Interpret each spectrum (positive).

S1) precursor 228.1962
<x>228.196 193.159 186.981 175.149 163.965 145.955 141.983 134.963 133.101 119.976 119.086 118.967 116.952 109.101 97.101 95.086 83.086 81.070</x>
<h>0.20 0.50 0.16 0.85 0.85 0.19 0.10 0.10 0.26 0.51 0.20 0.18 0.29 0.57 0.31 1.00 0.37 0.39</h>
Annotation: Composition C13H26NO2+; not identified further. Confidence 0.99. RT = 683 s.
Annotated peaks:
m/z 81.070 C6H9+
m/z 83.086 C6H11+
m/z 95.086 C7H11+
m/z 97.101 C7H13+
m/z 109.101 C8H13+
m/z 119.086 C9H11+
m/z 133.101 C10H13+
m/z 175.149 C13H19+
m/z 193.159 C13H21O+
m/z 228.196 C13H26NO2+ precursor

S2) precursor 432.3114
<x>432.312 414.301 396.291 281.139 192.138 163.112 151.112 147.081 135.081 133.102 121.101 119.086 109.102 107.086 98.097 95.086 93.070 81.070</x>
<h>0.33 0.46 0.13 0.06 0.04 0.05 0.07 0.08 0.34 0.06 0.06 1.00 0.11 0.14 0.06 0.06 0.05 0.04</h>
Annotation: Composition C26H42NO4+; not identified further. Confidence 1.00. RT = 685 s.
Annotated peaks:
m/z 81.070 C6H9+
m/z 93.070 C7H9+
m/z 95.086 C7H11+
m/z 98.097 C6H12N+
m/z 107.086 C8H11+
m/z 109.102 C8H13+
m/z 119.086 C9H11+
m/z 121.101 C9H13+
m/z 133.102 C10H13+
m/z 135.081 C9H11O+
m/z 147.081 C10H11O+
m/z 151.112 C10H15O+
m/z 163.112 C11H15O+
m/z 192.138 C12H18NO+
m/z 396.291 C26H38NO2+
m/z 414.301 C26H40NO3+
m/z 432.312 C26H42NO4+ precursor

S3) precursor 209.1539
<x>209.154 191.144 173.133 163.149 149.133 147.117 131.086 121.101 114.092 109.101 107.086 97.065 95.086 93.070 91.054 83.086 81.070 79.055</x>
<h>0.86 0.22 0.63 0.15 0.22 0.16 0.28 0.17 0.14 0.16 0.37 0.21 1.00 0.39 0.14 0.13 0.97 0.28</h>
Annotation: Composition C13H21O2+; not identified further. Confidence 1.00. RT = 686 s.
Annotated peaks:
m/z 79.055 C6H7+
m/z 81.070 C6H9+
m/z 83.086 C6H11+
m/z 91.054 C7H7+
m/z 93.070 C7H9+
m/z 95.086 C7H11+
m/z 97.065 C6H9O+
m/z 107.086 C8H11+
m/z 109.101 C8H13+
m/z 121.101 C9H13+
m/z 131.086 C10H11+
m/z 147.117 C11H15+
m/z 149.133 C11H17+
m/z 163.149 C12H19+
m/z 173.133 C13H17+
m/z 191.144 C13H19O+
m/z 209.154 C13H21O2+ precursor

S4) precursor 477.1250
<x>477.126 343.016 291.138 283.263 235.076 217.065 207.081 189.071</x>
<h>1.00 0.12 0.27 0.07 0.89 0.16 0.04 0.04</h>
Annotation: Not annotated. RT = 687 s

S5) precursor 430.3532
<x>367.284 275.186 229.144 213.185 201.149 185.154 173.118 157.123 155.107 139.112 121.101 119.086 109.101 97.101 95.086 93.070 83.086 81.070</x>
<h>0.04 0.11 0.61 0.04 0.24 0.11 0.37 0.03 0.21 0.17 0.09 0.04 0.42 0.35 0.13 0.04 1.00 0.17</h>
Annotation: Composition C24H48NO5+; not identified further. Confidence 0.94. RT = 692 s.
Annotated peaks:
m/z 81.070 C6H9+
m/z 83.086 C6H11+
m/z 95.086 C7H11+
m/z 97.101 C7H13+
m/z 109.101 C8H13+
m/z 119.086 C9H11+
m/z 121.101 C9H13+
m/z 139.112 C9H15O+
m/z 155.107 C9H15O2+
m/z 173.118 C9H17O3+
m/z 185.154 C11H21O2+
m/z 201.149 C11H21O3+
m/z 229.144 C12H21O4+
m/z 275.186 C14H27O5+
m/z 367.284 C22H39O4+

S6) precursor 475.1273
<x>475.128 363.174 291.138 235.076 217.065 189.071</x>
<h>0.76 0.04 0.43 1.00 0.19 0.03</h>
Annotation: No annotation. RT = 693 s

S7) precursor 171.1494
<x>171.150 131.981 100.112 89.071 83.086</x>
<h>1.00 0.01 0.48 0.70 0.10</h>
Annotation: Ion C9H19N2O+, likely [M+H]+ of C9H18N2O; structure open. Confidence 0.98. RT = 694 s.
Chance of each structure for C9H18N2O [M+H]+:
1-Cyclohexyl-3-ethylurea, CCNC(=O)NC1CCCCC1 (24%)
2-amino-N-cyclohexylpropanamide, CC(N)C(=O)NC1CCCCC1 (7%)
not listed (69%)
Annotated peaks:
m/z 83.086 C6H11+
m/z 89.071 C3H9N2O+
m/z 100.112 C6H14N+
m/z 171.150 C9H19N2O+ precursor

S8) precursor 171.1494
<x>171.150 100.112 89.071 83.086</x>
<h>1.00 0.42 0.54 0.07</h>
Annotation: Ion C9H19N2O+, likely [M+H]+ of C9H18N2O; structure open. Confidence 0.98. RT = 700 s.
Chance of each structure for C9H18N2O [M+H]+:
1-Cyclohexyl-3-ethylurea, CCNC(=O)NC1CCCCC1 (24%)
2-amino-N-cyclohexylpropanamide, CC(N)C(=O)NC1CCCCC1 (7%)
not listed (69%)
Annotated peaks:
m/z 83.086 C6H11+
m/z 89.071 C3H9N2O+
m/z 100.112 C6H14N+
m/z 171.150 C9H19N2O+ precursor

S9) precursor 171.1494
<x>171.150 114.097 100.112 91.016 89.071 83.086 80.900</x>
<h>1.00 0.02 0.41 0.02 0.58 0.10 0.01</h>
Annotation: Ion C9H19N2O+, likely [M+H]+ of C9H18N2O; structure open. Confidence 0.98. RT = 705 s.
Chance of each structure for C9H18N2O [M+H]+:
1-Cyclohexyl-3-ethylurea, CCNC(=O)NC1CCCCC1 (24%)
2-amino-N-cyclohexylpropanamide, CC(N)C(=O)NC1CCCCC1 (7%)
not listed (69%)
Annotated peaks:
m/z 83.086 C6H11+
m/z 89.071 C3H9N2O+
m/z 100.112 C6H14N+
m/z 171.150 C9H19N2O+ precursor

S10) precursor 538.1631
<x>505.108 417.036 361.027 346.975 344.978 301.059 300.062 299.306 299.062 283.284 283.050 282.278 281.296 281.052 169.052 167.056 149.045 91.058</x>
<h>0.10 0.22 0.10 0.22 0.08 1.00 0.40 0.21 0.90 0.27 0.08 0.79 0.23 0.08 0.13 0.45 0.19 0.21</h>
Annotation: No confident match or formula. RT = 706 s

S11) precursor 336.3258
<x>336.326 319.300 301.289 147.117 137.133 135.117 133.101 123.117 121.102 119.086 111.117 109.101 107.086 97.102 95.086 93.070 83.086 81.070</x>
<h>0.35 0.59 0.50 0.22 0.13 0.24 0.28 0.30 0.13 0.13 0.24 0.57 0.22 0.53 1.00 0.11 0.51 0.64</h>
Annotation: Composition C22H42NO+; not identified further. Confidence 0.99. RT = 709 s.
Annotated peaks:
m/z 81.070 C6H9+
m/z 83.086 C6H11+
m/z 93.070 C7H9+
m/z 95.086 C7H11+
m/z 97.102 C7H13+
m/z 107.086 C8H11+
m/z 109.101 C8H13+
m/z 111.117 C8H15+
m/z 119.086 C9H11+
m/z 121.102 C9H13+
m/z 123.117 C9H15+
m/z 133.101 C10H13+
m/z 135.117 C10H15+
m/z 137.133 C10H17+
m/z 147.117 C11H15+
m/z 301.289 C22H37+
m/z 319.300 C22H39O+
m/z 336.326 C22H42NO+ precursor

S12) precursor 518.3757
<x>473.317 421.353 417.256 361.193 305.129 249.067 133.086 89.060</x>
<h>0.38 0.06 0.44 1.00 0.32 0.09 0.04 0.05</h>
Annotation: Not annotated. RT = 711 s

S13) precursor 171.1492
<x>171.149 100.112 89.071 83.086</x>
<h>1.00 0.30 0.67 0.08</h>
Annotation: Ion C9H19N2O+, likely [M+H]+ of C9H18N2O; structure open. Confidence 0.98. RT = 719 s.
Chance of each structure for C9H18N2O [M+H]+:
1-Cyclohexyl-3-ethylurea, CCNC(=O)NC1CCCCC1 (24%)
2-amino-N-cyclohexylpropanamide, CC(N)C(=O)NC1CCCCC1 (7%)
not listed (69%)
Annotated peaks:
m/z 83.086 C6H11+
m/z 89.071 C3H9N2O+
m/z 100.112 C6H14N+
m/z 171.149 C9H19N2O+ precursor

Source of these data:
Source given for the study: environmental samples
Acquired on: Q-Exactive
Study design: Non-targeted LC-MS/MS of dissolved organic matter extracts from seawater at a pier. Runs appear to cover different sample volumes or extraction amounts (100, 500, 1000, 1L1g) with five replicates each plus blanks.
Preparation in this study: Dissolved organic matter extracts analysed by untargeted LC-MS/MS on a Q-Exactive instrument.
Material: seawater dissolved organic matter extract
Method: Q-Exactive LC-MS/MS
Dataset: DOM Scripps Pier - 02162016
Accession: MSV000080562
